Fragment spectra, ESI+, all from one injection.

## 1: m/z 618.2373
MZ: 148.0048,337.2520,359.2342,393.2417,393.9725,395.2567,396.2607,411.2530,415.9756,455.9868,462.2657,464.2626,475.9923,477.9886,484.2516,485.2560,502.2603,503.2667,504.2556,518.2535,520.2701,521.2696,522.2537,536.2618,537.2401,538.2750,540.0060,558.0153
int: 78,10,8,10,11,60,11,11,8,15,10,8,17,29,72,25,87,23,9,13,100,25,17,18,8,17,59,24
assignment: -,-,-,-,-,-,-,-,-,-,-,-,-,-,-,-,-,-,-,-,C26H43NNaO6S+ (H2O4S lost),-,-,-,-,-,-,-
Call: Likely formula C26H45NO10S2 ([M+Na]+, ion C26H45NNaO10S2+). Class: Steroids and steroid derivatives. Estimated probability 0.98. RT 273 s.
Ranked candidates for C26H45NO10S2 [M+Na]+: 8% 3-Sulfocholyltaurine, CC(CCC(=O)NCCS(=O)(=O)O)C1CCC2C3C(O)CC4CC(OS(=O)(=O)O)CCC4(C)C3CC(O)C12C; 3% CC(CCC(=O)NCCS(=O)(=O)O)C1CCC2C3C(OS(=O)(=O)O)CC4CC(O)CCC4(C)C3CC(O)C12C; 89% other

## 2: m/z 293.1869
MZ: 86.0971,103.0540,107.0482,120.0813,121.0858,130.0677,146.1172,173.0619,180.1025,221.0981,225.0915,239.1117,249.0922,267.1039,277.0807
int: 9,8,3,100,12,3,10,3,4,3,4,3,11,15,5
assignment: C5H12N+,C8H7+,-,C8H10N+,-,-,C7H16NO2+,-,-,-,-,-,-,-,-
Call: Likely formula C16H24N2O3 ([M+H]+, ion C16H25N2O3+). Class: Carboxylic acids and derivatives. Estimated probability 0.99. RT 240 s.
Ranked candidates for C16H24N2O3 [M+H]+: 11% COC(=O)C(CC(C)C)NC(=O)C(N)Cc1ccccc1; 5% COC(=O)C(Cc1ccccc1)NC(=O)C(N)CC(C)C; 84% other

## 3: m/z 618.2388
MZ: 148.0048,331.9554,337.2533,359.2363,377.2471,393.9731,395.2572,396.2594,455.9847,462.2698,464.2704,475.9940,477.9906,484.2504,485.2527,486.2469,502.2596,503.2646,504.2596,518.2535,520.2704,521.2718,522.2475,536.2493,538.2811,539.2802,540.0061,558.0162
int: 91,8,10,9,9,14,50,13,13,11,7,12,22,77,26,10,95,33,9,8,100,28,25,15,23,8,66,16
assignment: -,-,-,-,-,-,-,-,-,-,-,-,-,-,-,-,-,-,-,-,C26H43NNaO6S+ (H2O4S lost),-,-,-,C26H45NNaO7S+ (SO3 lost),-,-,-
Call: Likely formula C26H45NO10S2 ([M+Na]+, ion C26H45NNaO10S2+). Estimated probability 0.97. RT 277 s.
Ranked candidates for C26H45NO10S2 [M+Na]+: 8% 3-Sulfocholyltaurine, CC(CCC(=O)NCCS(=O)(=O)O)C1CCC2C3C(O)CC4CC(OS(=O)(=O)O)CCC4(C)C3CC(O)C12C; 3% CC(CCC(=O)NCCS(=O)(=O)O)C1CCC2C3C(OS(=O)(=O)O)CC4CC(O)CCC4(C)C3CC(O)C12C; 89% other

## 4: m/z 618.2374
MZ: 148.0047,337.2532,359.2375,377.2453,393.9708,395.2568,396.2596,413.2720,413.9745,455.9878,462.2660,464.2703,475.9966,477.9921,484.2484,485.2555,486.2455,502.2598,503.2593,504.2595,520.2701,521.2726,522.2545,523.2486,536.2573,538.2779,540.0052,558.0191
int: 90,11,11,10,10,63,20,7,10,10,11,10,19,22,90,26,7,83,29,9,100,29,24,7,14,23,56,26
assignment: -,-,-,-,-,-,-,-,-,-,-,-,-,-,-,-,-,-,-,-,C26H43NNaO6S+ (H2O4S lost),-,-,-,C24H42NO10S+ (C2H3NaS lost),-,-,-
Call: Likely formula C26H45NO10S2 ([M+Na]+, ion C26H45NNaO10S2+). Class: Steroids and steroid derivatives. Estimated probability 0.98. RT 279 s.
Ranked candidates for C26H45NO10S2 [M+Na]+: 8% 3-Sulfocholyltaurine, CC(CCC(=O)NCCS(=O)(=O)O)C1CCC2C3C(O)CC4CC(OS(=O)(=O)O)CCC4(C)C3CC(O)C12C; 3% CC(CCC(=O)NCCS(=O)(=O)O)C1CCC2C3C(OS(=O)(=O)O)CC4CC(O)CCC4(C)C3CC(O)C12C; 89% other

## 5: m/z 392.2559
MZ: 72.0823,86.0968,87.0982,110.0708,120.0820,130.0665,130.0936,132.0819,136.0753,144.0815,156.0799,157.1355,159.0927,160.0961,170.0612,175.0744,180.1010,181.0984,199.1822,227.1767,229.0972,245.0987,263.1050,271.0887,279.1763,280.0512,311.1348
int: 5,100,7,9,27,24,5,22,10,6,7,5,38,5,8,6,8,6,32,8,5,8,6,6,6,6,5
assignment: C4H10N+,C5H12N+,-,C5H8N3+,C8H10N+,C9H8N+,-,C9H10N+,C8H10NO+,C10H10N+,-,C8H17N2O+,C10H11N2+,-,C11H8NO+,-,-,C9H13N2O2+,C11H23N2O+,C12H23N2O2+,-,-,C13H15N2O4+,-,C20H23O+,-,-
Call: Likely formula C21H33N3O4 ([M+H]+, ion C21H34N3O4+). Estimated probability 0.93. RT 233 s.

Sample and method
Organism: Mus musculus
MS platform: maXis
Study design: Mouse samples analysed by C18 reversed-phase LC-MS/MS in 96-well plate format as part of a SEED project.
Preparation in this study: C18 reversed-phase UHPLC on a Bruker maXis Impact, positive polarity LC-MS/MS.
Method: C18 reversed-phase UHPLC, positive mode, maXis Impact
Study: SEED - select analysis files
